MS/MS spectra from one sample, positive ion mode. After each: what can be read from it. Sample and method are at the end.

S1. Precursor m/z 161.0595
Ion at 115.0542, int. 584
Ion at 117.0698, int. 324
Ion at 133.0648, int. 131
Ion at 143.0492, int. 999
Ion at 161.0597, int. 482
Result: Ion C10H9O2+, likely [M+H]+ of C10H8O2; structure open. Estimated probability 0.88. RT 603 s.
Peak assignments: 115.0542 C9H7+; 117.0698 C9H9+; 133.0648 C9H9O+; 143.0492 C10H7O+; 161.0597 C10H9O2+ precursor

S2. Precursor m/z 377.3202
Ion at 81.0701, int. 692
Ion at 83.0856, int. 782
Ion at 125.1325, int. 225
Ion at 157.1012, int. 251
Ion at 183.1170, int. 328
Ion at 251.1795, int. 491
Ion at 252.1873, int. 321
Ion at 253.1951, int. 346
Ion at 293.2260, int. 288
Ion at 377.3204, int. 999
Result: Ion formula C28H41+; adduct and structure open. Class: Steroids and steroid derivatives. Estimated probability 0.94. RT 610 s.
Possible structures (probability): 0.10 CC(C)C(C)C=CC(C)C1CCC2C3=CC=C4C=CCCC4(C)C3=CCC21C as [M+H]+; 0.03 1alpha-hydroxyvitamin D2, C=C1C(=CC=C2CCCC3(C)C2CCC3C(C)C=CC(C)C(C)C)CC(O)CC1O as [M+H-2H2O]+; 0.87 none of these
Peak assignments: 81.0701 C6H9+; 83.0856 C6H11+; 125.1325 C9H17+; 157.1012 C12H13+; 183.1170 C14H15+; 251.1795 C19H23+; 252.1873 C19H24+•; 253.1951 C19H25+; 293.2260 C22H29+; 377.3204 C28H41+ precursor

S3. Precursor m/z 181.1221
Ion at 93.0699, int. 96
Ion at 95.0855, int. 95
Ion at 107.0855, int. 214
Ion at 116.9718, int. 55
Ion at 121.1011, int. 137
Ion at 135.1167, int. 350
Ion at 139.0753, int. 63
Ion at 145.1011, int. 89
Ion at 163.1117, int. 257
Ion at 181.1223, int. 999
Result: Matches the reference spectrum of Dihydroactinidiolide. Formula C11H16O2, ion [M+H]+, structure CC1(C)CCCC2(C)OC(=O)C=C12. RT 627 s.
Peak assignments: 93.0699 C7H9+; 95.0855 C7H11+; 107.0855 C8H11+; 121.1011 C9H13+; 135.1167 C10H15+; 139.0753 C8H11O2+; 145.1011 C11H13+; 163.1117 C11H15O+; 181.1223 C11H17O2+ precursor

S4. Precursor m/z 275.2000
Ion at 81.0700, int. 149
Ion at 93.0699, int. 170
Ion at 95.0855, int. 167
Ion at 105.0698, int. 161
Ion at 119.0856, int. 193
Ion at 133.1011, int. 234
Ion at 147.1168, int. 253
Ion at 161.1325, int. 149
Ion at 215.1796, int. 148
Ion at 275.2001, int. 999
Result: Ion formula C18H27O2+; adduct and structure open. Estimated probability 1.00. RT 628 s.
Peak assignments: 81.0700 C6H9+; 93.0699 C7H9+; 95.0855 C7H11+; 105.0698 C8H9+; 119.0856 C9H11+; 133.1011 C10H13+; 147.1168 C11H15+; 161.1325 C12H17+; 215.1796 C16H23+; 275.2001 C18H27O2+ precursor

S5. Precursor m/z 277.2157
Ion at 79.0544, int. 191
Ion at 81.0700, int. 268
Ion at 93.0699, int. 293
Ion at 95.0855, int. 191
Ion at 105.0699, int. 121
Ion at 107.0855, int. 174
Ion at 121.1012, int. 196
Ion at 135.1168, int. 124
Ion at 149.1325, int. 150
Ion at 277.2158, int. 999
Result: Ion formula C18H29O2+; adduct and structure open. Estimated probability 1.00. RT 630 s.
Peak assignments: 79.0544 C6H7+; 81.0700 C6H9+; 93.0699 C7H9+; 95.0855 C7H11+; 105.0699 C8H9+; 107.0855 C8H11+; 121.1012 C9H13+; 135.1168 C10H15+; 149.1325 C11H17+; 277.2158 C18H29O2+ precursor

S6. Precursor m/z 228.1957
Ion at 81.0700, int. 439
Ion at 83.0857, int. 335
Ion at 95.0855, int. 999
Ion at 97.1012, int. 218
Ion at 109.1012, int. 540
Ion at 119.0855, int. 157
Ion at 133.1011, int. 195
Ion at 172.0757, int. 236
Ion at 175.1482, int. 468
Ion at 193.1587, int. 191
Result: Ion formula C13H26NO2+; adduct and structure open. Class: Fatty Acyls. Estimated probability 1.00. RT 632 s.
Peak assignments: 81.0700 C6H9+; 83.0857 C6H11+; 95.0855 C7H11+; 97.1012 C7H13+; 109.1012 C8H13+; 119.0855 C9H11+; 133.1011 C10H13+; 175.1482 C13H19+; 193.1587 C13H21O+

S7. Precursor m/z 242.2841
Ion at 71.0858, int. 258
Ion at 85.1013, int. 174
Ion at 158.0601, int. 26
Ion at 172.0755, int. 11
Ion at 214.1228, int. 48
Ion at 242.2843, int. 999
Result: Ion formula C16H36N+; adduct and structure open. Class: Organonitrogen compounds. Estimated probability 1.00. RT 632 s.
Peak assignments: 71.0858 C5H11+; 85.1013 C6H13+; 242.2843 C16H36N+ precursor

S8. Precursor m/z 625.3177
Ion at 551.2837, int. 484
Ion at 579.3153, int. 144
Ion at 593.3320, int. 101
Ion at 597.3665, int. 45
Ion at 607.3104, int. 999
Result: No confident match or formula. RT 634 s.

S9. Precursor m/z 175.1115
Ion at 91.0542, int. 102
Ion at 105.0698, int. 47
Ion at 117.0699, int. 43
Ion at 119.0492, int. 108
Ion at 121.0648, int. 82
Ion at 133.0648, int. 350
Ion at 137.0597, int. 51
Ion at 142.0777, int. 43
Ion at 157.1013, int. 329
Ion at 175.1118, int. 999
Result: Ion formula C12H15O+; adduct and structure open. Estimated probability 1.00. RT 640 s.
Peak assignments: 91.0542 C7H7+; 105.0698 C8H9+; 117.0699 C9H9+; 119.0492 C8H7O+; 121.0648 C8H9O+; 133.0648 C9H9O+; 142.0777 C11H10+•; 157.1013 C12H13+; 175.1118 C12H15O+ precursor

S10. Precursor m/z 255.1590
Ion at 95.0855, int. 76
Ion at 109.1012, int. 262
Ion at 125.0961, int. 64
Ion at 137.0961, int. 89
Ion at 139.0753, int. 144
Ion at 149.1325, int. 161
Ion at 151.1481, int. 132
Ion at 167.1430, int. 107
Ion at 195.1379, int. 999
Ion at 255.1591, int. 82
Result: Ion formula C14H23O4+; adduct and structure open. Estimated probability 0.99. RT 643 s.
Peak assignments: 95.0855 C7H11+; 109.1012 C8H13+; 125.0961 C8H13O+; 137.0961 C9H13O+; 139.0753 C8H11O2+; 149.1325 C11H17+; 151.1481 C11H19+; 167.1430 C11H19O+; 195.1379 C12H19O2+; 255.1591 C14H23O4+ precursor

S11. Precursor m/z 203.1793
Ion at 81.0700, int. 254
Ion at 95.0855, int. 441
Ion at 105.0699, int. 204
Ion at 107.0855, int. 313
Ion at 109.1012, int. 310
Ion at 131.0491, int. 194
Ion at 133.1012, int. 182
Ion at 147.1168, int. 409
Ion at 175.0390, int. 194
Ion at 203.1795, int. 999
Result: Level 4: C15H23+. RT 646 s.
Peak assignments: 81.0700 C6H9+; 95.0855 C7H11+; 105.0699 C8H9+; 107.0855 C8H11+; 109.1012 C8H13+; 133.1012 C10H13+; 147.1168 C11H15+; 203.1795 C15H23+ precursor

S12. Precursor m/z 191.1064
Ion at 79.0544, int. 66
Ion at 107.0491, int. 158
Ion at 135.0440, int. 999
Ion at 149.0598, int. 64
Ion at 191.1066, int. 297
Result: Ion formula C12H15O2+; adduct and structure open. Estimated probability 1.00. RT 647 s.
Peak assignments: 79.0544 C6H7+; 107.0491 C7H7O+; 135.0440 C8H7O2+; 149.0598 C9H9O2+; 191.1066 C12H15O2+ precursor

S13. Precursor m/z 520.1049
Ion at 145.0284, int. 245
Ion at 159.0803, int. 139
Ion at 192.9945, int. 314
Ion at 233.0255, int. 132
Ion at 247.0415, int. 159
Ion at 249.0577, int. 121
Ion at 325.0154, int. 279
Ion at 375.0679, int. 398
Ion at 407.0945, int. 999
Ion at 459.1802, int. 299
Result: Not annotated. RT 648 s.

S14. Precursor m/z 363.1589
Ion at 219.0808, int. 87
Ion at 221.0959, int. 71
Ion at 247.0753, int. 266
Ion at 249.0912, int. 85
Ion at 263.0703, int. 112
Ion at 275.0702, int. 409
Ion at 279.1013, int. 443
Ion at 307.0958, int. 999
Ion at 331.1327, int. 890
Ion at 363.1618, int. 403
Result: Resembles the [M+H-H2O]+ spectrum of Butyrolactone I (COC(=O)C1(Cc2ccc(O)c(CC=C(C)C)c2)OC(=O)C(O)=C1c1ccc(O)cc1, m/z 407.1489); the precursor differs by -CO2. 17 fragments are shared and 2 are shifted. That gives C23H23O4+. The formula is firmer than the structure. RT 651 s.
Peak assignments: 219.0808 C16H11O+; 221.0959 C16H13O+; 247.0753 C17H11O2+; 249.0912 C17H13O2+; 263.0703 C17H11O3+; 275.0702 C18H11O3+; 279.1013 C18H15O3+; 307.0958 C19H15O4+; 331.1327 C22H19O3+; 363.1618 C23H23O4+ precursor

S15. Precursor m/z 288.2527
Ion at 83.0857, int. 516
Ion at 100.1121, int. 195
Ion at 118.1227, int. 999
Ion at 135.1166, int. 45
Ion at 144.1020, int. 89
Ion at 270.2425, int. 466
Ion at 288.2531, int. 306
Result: Ion C16H34NO3+, likely [M+H]+ of C16H33NO3; structure open. Class: Fatty Acyls. Estimated probability 1.00. RT 651 s.
Peak assignments: 83.0857 C6H11+; 100.1121 C6H14N+; 118.1227 C6H16NO+; 135.1166 C10H15+; 144.1020 C7H14NO2+; 270.2425 C16H32NO2+; 288.2531 C16H34NO3+ precursor

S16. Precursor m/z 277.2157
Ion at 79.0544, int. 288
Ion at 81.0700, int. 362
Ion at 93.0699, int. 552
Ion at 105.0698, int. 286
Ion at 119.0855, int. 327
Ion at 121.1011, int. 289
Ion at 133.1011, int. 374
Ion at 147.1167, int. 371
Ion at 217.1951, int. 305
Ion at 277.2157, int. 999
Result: Ion formula C18H29O2+; adduct and structure open. Estimated probability 1.00. RT 653 s.
Peak assignments: 79.0544 C6H7+; 81.0700 C6H9+; 93.0699 C7H9+; 105.0698 C8H9+; 119.0855 C9H11+; 121.1011 C9H13+; 133.1011 C10H13+; 147.1167 C11H15+; 217.1951 C16H25+; 277.2157 C18H29O2+ precursor

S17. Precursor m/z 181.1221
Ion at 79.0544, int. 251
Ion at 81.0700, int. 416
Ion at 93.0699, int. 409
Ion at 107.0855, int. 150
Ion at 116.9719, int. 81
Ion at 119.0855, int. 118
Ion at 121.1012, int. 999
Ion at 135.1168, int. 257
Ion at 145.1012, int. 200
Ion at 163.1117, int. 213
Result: Ion C11H17O2+, likely [M+H]+ of C11H16O2; structure open. Estimated probability 0.88. RT 655 s.
Peak assignments: 79.0544 C6H7+; 81.0700 C6H9+; 93.0699 C7H9+; 107.0855 C8H11+; 119.0855 C9H11+; 121.1012 C9H13+; 135.1168 C10H15+; 145.1012 C11H13+; 163.1117 C11H15O+

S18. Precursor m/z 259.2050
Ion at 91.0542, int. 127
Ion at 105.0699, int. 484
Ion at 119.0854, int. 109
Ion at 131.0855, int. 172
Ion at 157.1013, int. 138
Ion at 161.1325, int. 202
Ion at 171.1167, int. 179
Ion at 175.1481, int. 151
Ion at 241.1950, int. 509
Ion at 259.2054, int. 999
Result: Ion formula C18H27O+; adduct and structure open. Class: Fatty Acyls. Estimated probability 1.00. RT 655 s.
Peak assignments: 91.0542 C7H7+; 105.0699 C8H9+; 119.0854 C9H11+; 131.0855 C10H11+; 157.1013 C12H13+; 161.1325 C12H17+; 171.1167 C13H15+; 175.1481 C13H19+; 241.1950 C18H25+; 259.2054 C18H27O+ precursor

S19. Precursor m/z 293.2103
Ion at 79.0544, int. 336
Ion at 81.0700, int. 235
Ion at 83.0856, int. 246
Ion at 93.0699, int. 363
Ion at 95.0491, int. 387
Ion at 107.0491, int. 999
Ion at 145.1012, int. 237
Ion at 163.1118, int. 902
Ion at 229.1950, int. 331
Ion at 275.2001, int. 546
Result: Ion formula C18H29O3+; adduct and structure open. Estimated probability 1.00. RT 657 s.
Peak assignments: 79.0544 C6H7+; 81.0700 C6H9+; 83.0856 C6H11+; 93.0699 C7H9+; 95.0491 C6H7O+; 107.0491 C7H7O+; 145.1012 C11H13+; 163.1118 C11H15O+; 229.1950 C17H25+; 275.2001 C18H27O2+

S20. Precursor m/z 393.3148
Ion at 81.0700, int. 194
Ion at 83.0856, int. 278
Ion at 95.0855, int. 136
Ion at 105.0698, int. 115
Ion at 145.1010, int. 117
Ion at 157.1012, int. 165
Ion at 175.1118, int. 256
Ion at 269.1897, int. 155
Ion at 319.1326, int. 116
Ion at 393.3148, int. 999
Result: Ion formula C28H41O+; adduct and structure open. Class: Steroids and steroid derivatives. Estimated probability 0.91. RT 658 s.
Peak assignments: 81.0700 C6H9+; 83.0856 C6H11+; 95.0855 C7H11+; 105.0698 C8H9+; 145.1010 C11H13+; 157.1012 C12H13+; 175.1118 C12H15O+; 269.1897 C19H25O+; 393.3148 C28H41O+ precursor

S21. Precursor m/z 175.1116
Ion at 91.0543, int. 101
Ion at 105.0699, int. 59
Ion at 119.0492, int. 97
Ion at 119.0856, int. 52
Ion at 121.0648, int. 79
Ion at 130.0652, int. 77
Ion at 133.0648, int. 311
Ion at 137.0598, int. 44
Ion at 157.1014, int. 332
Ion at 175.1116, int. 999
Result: Ion formula C12H15O+; adduct and structure open. Estimated probability 1.00. Possibly an in-source product of S20. RT 660 s.
Peak assignments: 91.0543 C7H7+; 105.0699 C8H9+; 119.0492 C8H7O+; 119.0856 C9H11+; 121.0648 C8H9O+; 133.0648 C9H9O+; 157.1014 C12H13+; 175.1116 C12H15O+ precursor

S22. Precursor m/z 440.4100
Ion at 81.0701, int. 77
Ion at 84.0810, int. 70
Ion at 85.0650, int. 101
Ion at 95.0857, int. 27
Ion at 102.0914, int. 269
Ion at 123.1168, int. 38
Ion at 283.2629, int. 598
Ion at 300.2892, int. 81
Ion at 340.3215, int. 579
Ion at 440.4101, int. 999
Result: Ion C27H54NO3+, likely [M+H]+ of C27H53NO3; structure open. Class: Fatty Acyls. Estimated probability 0.96. RT 664 s.
Possible structures for C27H53NO3 [M+H]+ (probability): 0.20 CCCCCCCCCCCCCCCC(=O)OCCN1C(C)(C)CC(O)CC1(C)C (in silico); 0.80 none of these
Peak assignments: 81.0701 C6H9+; 84.0810 C5H10N+; 85.0650 C5H9O+; 95.0857 C7H11+; 102.0914 C5H12NO+; 123.1168 C9H15+; 283.2629 C18H35O2+; 300.2892 C18H38NO2+; 340.3215 C21H42NO2+; 440.4101 C27H54NO3+ precursor

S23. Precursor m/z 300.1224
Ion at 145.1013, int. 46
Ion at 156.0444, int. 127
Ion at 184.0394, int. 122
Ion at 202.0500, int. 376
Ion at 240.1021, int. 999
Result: Ion formula probably C17H18NO4+. Estimated probability 0.76. RT 666 s.
Peak assignments: 145.1013 C11H13+; 156.0444 C10H6NO+; 184.0394 C11H6NO2+; 202.0500 C11H8NO3+; 240.1021 C15H14NO2+

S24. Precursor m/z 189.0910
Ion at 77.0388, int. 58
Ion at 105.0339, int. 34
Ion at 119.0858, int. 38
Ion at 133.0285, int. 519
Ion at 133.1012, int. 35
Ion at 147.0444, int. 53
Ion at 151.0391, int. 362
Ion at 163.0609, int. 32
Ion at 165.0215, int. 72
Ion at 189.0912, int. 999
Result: Ion formula C12H13O2+; adduct and structure open. Estimated probability 0.99. RT 668 s.
Peak assignments: 77.0388 C6H5+; 105.0339 C7H5O+; 119.0858 C9H11+; 133.0285 C8H5O2+; 133.1012 C10H13+; 147.0444 C9H7O2+; 189.0912 C12H13O2+ precursor

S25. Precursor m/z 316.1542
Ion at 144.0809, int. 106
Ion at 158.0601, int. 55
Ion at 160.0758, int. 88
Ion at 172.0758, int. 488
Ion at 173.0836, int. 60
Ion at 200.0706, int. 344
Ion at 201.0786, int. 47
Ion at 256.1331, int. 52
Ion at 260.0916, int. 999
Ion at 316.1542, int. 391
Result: Ion formula C18H22NO4+; adduct and structure open. Class: Indoles and derivatives. Estimated probability 1.00. RT 670 s.
Peak assignments: 144.0809 C10H10N+; 158.0601 C10H8NO+; 160.0758 C10H10NO+; 172.0758 C11H10NO+; 200.0706 C12H10NO2+; 256.1331 C16H18NO2+; 260.0916 C14H14NO4+; 316.1542 C18H22NO4+ precursor

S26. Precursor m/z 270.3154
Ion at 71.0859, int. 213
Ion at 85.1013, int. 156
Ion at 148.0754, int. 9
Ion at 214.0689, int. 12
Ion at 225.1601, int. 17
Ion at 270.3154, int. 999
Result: Ion formula C18H40N+; adduct and structure open. Class: Organonitrogen compounds. Estimated probability 1.00. RT 672 s.
Peak assignments: 71.0859 C5H11+; 85.1013 C6H13+; 270.3154 C18H40N+ precursor

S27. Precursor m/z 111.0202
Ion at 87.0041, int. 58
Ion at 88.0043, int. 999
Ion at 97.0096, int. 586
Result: Unassigned. RT 676 s.

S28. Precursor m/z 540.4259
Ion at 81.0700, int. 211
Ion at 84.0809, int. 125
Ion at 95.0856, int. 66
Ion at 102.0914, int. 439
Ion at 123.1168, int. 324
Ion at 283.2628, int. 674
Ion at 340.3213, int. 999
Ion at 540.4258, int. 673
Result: Ion formula C31H58NO6+; adduct and structure open. Estimated probability 0.99. RT 681 s.
Peak assignments: 81.0700 C6H9+; 84.0809 C5H10N+; 95.0856 C7H11+; 102.0914 C5H12NO+; 123.1168 C9H15+; 283.2628 C18H35O2+; 340.3213 C21H42NO2+; 540.4258 C31H58NO6+ precursor

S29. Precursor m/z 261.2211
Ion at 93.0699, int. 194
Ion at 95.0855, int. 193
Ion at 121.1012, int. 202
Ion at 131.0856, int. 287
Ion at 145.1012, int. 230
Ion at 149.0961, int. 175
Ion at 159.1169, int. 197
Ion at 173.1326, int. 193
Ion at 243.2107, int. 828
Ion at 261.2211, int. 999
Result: Ion formula C18H29O+; adduct and structure open. Class: Fatty Acyls. Estimated probability 1.00. RT 683 s.
Peak assignments: 93.0699 C7H9+; 95.0855 C7H11+; 121.1012 C9H13+; 131.0856 C10H11+; 145.1012 C11H13+; 149.0961 C10H13O+; 159.1169 C12H15+; 173.1326 C13H17+; 243.2107 C18H27+; 261.2211 C18H29O+ precursor

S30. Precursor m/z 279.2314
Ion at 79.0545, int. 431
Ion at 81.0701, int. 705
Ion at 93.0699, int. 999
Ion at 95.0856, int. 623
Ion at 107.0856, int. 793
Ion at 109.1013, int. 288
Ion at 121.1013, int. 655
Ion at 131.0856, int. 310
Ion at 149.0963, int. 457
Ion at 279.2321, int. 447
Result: Ion formula C18H31O2+; adduct and structure open. Estimated probability 1.00. RT 686 s.
Peak assignments: 79.0545 C6H7+; 81.0701 C6H9+; 93.0699 C7H9+; 95.0856 C7H11+; 107.0856 C8H11+; 109.1013 C8H13+; 121.1013 C9H13+; 131.0856 C10H11+; 149.0963 C10H13O+; 279.2321 C18H31O2+ precursor

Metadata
Organism or sample type: Ampelomyces
Mass spectrometer: Q Exactive
Method: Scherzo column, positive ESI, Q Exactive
Material: fungal Mycelia
Extract: methanol-water (1:1)
Title: Tomato Endophyte Positive Mode
Keywords: Tomato, Endophyte
